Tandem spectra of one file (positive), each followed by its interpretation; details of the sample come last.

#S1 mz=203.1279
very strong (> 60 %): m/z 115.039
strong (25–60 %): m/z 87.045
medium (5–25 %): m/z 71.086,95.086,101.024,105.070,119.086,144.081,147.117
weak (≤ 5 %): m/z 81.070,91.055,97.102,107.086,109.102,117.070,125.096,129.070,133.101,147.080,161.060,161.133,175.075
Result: C10H19O4+; most likely C10H18O4 as [M+H]+. No structure assigned. RT = 655 s.
Possible structures for C10H18O4 [M+H]+ (probability): COC(=O)CCC(=O)OCCC(C)C (in silico) (13%); 5-(3-methylbutoxy)-5-oxopentanoic acid, CC(C)CCOC(=O)CCCC(=O)O (8%); other (79%)
Fragment ions: 71.086: C5H11+; 87.045: C4H7O2+; 91.055: C7H7+; 95.086: C7H11+; 101.024: C4H5O3+; 105.070: C8H9+; 107.086: C8H11+; 115.039: C5H7O3+; 119.086: C9H11+

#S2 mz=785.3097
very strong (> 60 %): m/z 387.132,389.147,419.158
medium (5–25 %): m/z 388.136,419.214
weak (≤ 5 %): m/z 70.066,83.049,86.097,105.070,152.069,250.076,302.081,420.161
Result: No annotation. RT = 655 s

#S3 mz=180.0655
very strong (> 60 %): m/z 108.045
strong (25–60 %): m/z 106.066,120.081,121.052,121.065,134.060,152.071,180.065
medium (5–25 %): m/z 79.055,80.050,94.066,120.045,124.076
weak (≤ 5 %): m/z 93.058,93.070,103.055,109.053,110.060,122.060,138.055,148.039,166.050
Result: Composition C9H10NO3+; not identified further. RT = 656 s.
Possible structures (probability): alapyridaine, CC(C(=O)[O-])[n+]1cc(O)ccc1CO as [M+H-H2O]+ (4%); 2-[2-formyl-5-(hydroxymethyl)pyrrol-1-yl]propanoic acid, CC(C(=O)O)n1c(C=O)ccc1CO as [M+H-H2O]+ (in silico) (4%); CC1C(=O)OCc2ccc(C=O)n21 as [M+H]+ (3%); other (89%)
Fragment ions: 79.055: C6H7+; 80.050: C5H6N+; 94.066: C6H8N+; 103.055: C8H7+; 106.066: C7H8N+; 108.045: C6H6NO+; 120.045: C7H6NO+; 121.052: C7H7NO+•; 121.065: C8H9O+; 124.076: C7H10NO+; 134.060: C8H8NO+; 148.039: C8H6NO2+; 152.071: C8H10NO2+; 166.050: C8H8NO3+; 180.065: precursor

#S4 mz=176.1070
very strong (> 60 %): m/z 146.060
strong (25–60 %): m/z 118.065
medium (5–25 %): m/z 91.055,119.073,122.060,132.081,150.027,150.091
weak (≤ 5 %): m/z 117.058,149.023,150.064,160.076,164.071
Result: Composition C11H14NO+; not identified further. RT = 658 s.
Fragment ions: 91.055: C7H7+; 118.065: C8H8N+; 122.060: C7H8NO+; 132.081: C9H10N+; 146.060: C9H8NO+; 150.091: C9H12NO+; 160.076: C10H10NO+

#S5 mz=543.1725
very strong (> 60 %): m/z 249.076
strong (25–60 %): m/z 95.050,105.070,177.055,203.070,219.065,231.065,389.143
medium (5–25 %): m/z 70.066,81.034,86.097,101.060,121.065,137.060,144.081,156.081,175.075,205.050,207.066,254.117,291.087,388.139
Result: C23H29F2N4O7S+ fits the precursor and fragments; [M+H]+ of C23H28F2N4O7S. Structure not assigned. RT = 659 s.
Fragment ions: 70.066: C4H8N+; 86.097: C5H12N+; 101.060: C5H9O2+; 105.070: C8H9+; 121.065: C8H9O+; 137.060: C8H9O2+; 144.081: C10H10N+; 156.081: C11H10N+; 175.075: C11H11O2+

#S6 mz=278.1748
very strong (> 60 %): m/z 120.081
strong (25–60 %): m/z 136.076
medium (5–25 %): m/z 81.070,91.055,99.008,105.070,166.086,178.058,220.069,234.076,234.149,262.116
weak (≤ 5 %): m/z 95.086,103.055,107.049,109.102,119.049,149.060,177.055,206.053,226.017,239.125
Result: C16H24NO3+; most likely C16H23NO3 as [M+H]+. No structure assigned. RT = 664 s.
Possible structures for C16H23NO3 [M+H]+ (probability): Phe-C7:0, CCCCCCC(=O)NC(Cc1ccccc1)C(=O)O (13%); other (87%)
Fragment ions: 81.070: C6H9+; 91.055: C7H7+; 95.086: C7H11+; 99.008: C4H3O3+; 105.070: C8H9+; 119.049: C8H7O+; 120.081: C8H10N+; 136.076: C8H10NO+; 166.086: C9H12NO2+; 177.055: C10H9O3+; 234.149: C14H20NO2+

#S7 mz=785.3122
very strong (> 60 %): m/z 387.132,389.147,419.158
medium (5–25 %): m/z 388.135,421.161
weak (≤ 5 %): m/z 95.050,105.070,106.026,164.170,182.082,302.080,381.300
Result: No annotation. RT = 666 s

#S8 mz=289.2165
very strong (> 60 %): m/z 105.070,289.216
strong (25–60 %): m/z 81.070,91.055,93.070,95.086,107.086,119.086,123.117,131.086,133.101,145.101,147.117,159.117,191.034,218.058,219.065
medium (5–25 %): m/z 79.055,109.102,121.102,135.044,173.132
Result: Composition C19H29O2+; not identified further. RT = 667 s.
Fragment ions: 79.055: C6H7+; 81.070: C6H9+; 91.055: C7H7+; 93.070: C7H9+; 95.086: C7H11+; 105.070: C8H9+; 107.086: C8H11+; 109.102: C8H13+; 119.086: C9H11+; 121.102: C9H13+; 123.117: C9H15+; 131.086: C10H11+; 133.101: C10H13+; 135.044: C8H7O2+; 145.101: C11H13+; 147.117: C11H15+; 159.117: C12H15+; 173.132: C13H17+; 289.216: precursor

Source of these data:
Organism listed for the study: Streptomyces
MS platform: Q Exactive
Sample metadata: genotype: wild type; extract: methanol
Data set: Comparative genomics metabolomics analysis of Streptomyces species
